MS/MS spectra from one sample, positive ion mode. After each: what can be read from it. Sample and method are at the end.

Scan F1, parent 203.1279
strong (>30%): 97.1013 [C7H13+] 107.0856 [C8H11+ (loss of C2H8O4)] 125.0963 [C8H13O+ (loss of C2H6O3)]
medium (5-30%): 79.0544 [C6H7+] 81.0702 [C6H9+] 83.0857 [C6H11+] 91.0543 [C7H7+] 93.0700 [C7H9+] 105.0699 [C8H9+ (loss of C2H10O4)] 111.9684 117.0701 [C9H9+ (loss of CH10O4)] 119.0858 [C9H11+ (loss of CH8O4)] 133.1014 135.0802 [C9H11O+ (loss of CH8O3)] 143.0857 147.1169 153.0915 [C9H13O2+ (loss of CH6O2)] 203.1279 [precursor]
Assignment: Likely formula C10H18O4 ([M+H]+, ion C10H19O4+). Elutes at 786 s.
Ranked candidates for C10H18O4 [M+H]+: COC(=O)CCCCCCCC(=O)O, p=0.30 | Sebacic acid, O=C(O)CCCCCCCCC(=O)O, p=0.15 | none of these, p=0.55

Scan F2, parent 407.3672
strong (>30%): 81.0701 [C6H9+] 95.0856 [C7H11+] 109.1013 [C8H13+] 145.1014 [C11H13+] 159.1171 [C12H15+] 407.3632 [precursor]
medium (5-30%): 93.0701 [C7H9+] 107.0857 [C8H11+] 119.0857 [C9H11+] 121.1014 [C9H13+] 123.1170 [C9H15+] 133.1013 [C10H13+] 147.1171 [C11H15+] 173.1327 [C13H17+] 187.1483 [C14H19+] 229.1955 [C17H25+] 241.1951 [C18H25+] 325.2888 [C24H37+ (loss of C6H10)]
Assignment: The ion is C30H47+. Elutes at 807 s.

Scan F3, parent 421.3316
strong (>30%): 375.2892 [C24H39O3+ (loss of C2H6O)]
medium (5-30%): 81.0701 [C6H9+] 93.0700 [C7H9+] 95.0857 [C7H11+] 107.0856 [C8H11+] 135.0807 [C9H11O+] 177.1277 [C12H17O+]
weak (<5%): 79.0544 85.0649 [C5H9O+] 91.0538 105.0694 109.0651 119.0858 [C9H11+] 121.1010 147.1172 187.9350 222.0345 252.9551
Assignment: Precursor ion composition C26H45O4+; no structure assigned. Elutes at 898 s.

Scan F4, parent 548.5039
strong (>30%): 276.2684 [C19H34N+]
medium (5-30%): 79.0544 [C6H7+] 81.0701 [C6H9+] 83.0857 [C6H11+] 91.0543 [C7H7+] 93.0700 [C7H9+] 94.0652 [C6H8N+] 95.0856 [C7H11+] 96.0809 [C6H10N+] 97.1013 [C7H13+] 105.0700 [C8H9+] 108.0808 [C7H10N+] 119.0857 [C9H11+] 133.1013 [C10H13+] 147.1170 [C11H15+] 259.2420 [C19H31+] 272.2583 [C16H34NO2+] 294.2787 [C19H36NO+]
Assignment: The ion is C35H66NO3+. Elutes at 854 s.

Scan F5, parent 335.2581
strong (>30%): 79.0545 [C6H7+] 81.0701 [C6H9+] 91.0544 [C7H7+] 93.0700 [C7H9+] 95.0856 [C7H11+] 105.0700 [C8H9+] 107.0856 [C8H11+] 119.0857 [C9H11+] 125.0963 [C8H13O+] 133.1014 [C10H13+] 149.0963 [C10H13O+] 189.1123 275.2005 [C18H27O2+ (loss of C3H8O)]
medium (5-30%): 97.1013 [C7H13+] 107.0493 [C7H7O+] 109.1013 [C8H13+] 121.1013 [C9H13+] 147.1170 [C11H15+]
Assignment: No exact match. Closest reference: FA 18:4;O ([M+H]+ 293.2111), shifted by +42.0470 (+C3H6). 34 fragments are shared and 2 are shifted. That gives C21H34O3 ([M+H]+). Likely change: C3H6 more (longer chain). The formula is firmer than the structure. Elutes at 818 s.

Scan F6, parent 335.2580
strong (>30%): 81.0700 [C6H9+] 95.0856 [C7H11+] 109.0649 [C7H9O+] 335.2592 [precursor]
medium (5-30%): 79.0546 [C6H7+] 91.0543 [C7H7+] 93.0698 [C7H9+] 97.0647 [C6H9O+] 105.0700 [C8H9+] 107.0857 [C8H11+] 109.1011 [C8H13+] 119.0857 [C9H11+] 121.1010 [C9H13+] 131.0856 [C10H11+] 165.1275 [C11H17O+] 173.1326 [C13H17+] 279.1944 289.2163
Assignment: Level 3: related to FA 18:3 methyl ester, with +C2H2O (+42.0106 Da). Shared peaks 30, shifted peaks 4. So [M+H]+ of C21H34O3. The formula is firmer than the structure. Elutes at 862 s.

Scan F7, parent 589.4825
strong (>30%): 81.0701 [C6H9+] 93.0699 [C7H9+] 95.0856 [C7H11+] 109.1012 [C8H13+] 121.1012 [C9H13+] 589.4836 [precursor]
medium (5-30%): 79.0545 [C6H7+] 83.0857 [C6H11+] 105.0698 [C8H9+] 107.0854 [C8H11+] 119.0856 [C9H11+] 133.1012 [C10H13+] 135.1169 [C10H15+] 149.1325 [C11H17+] 261.2212 [C18H29O+] 311.2569 [C19H35O3+] 335.2570 [C21H35O3+] 571.4746 [C37H63O4+ (loss of H2O)]
Assignment: The ion is C37H65O5+. Likely class: Glycerolipids. Elutes at 863 s.

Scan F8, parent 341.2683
strong (>30%): 341.2662 [precursor]
medium (5-30%): 79.0545 [C6H7+] 81.0701 [C6H9+] 93.0699 [C7H9+] 95.0856 [C7H11+] 107.0856 [C8H11+] 109.1013 [C8H13+] 123.0806 [C8H11O+] 135.1170 [C10H15+] 277.2163 [C18H29O2+ (loss of C2H8O2)] 323.2569
weak (<5%): 83.0857 [C6H11+] 97.1013 [C7H13+] 105.0698 [C8H9+] 119.0857 [C9H11+] 121.1016 [C9H13+] 125.0961 [C8H13O+] 137.0961
Assignment: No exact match. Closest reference: FA 18:2 ethyl ester ([M+H]+ 309.2788), shifted by +31.9898 (+O2). 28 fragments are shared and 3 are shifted. Ion C20H37O4+, neutral C20H36O4. Treat the relationship as a lead only. Elutes at 808 s.

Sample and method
Organism or sample type: Solanum lycopersicum
Mass spectrometer: Q Exactive
Method: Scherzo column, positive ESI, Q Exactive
Extract: methanol-water (1:1)
Material: Seedling
Time: 1 days post planting
Title: Tomato Endophyte Positive Mode
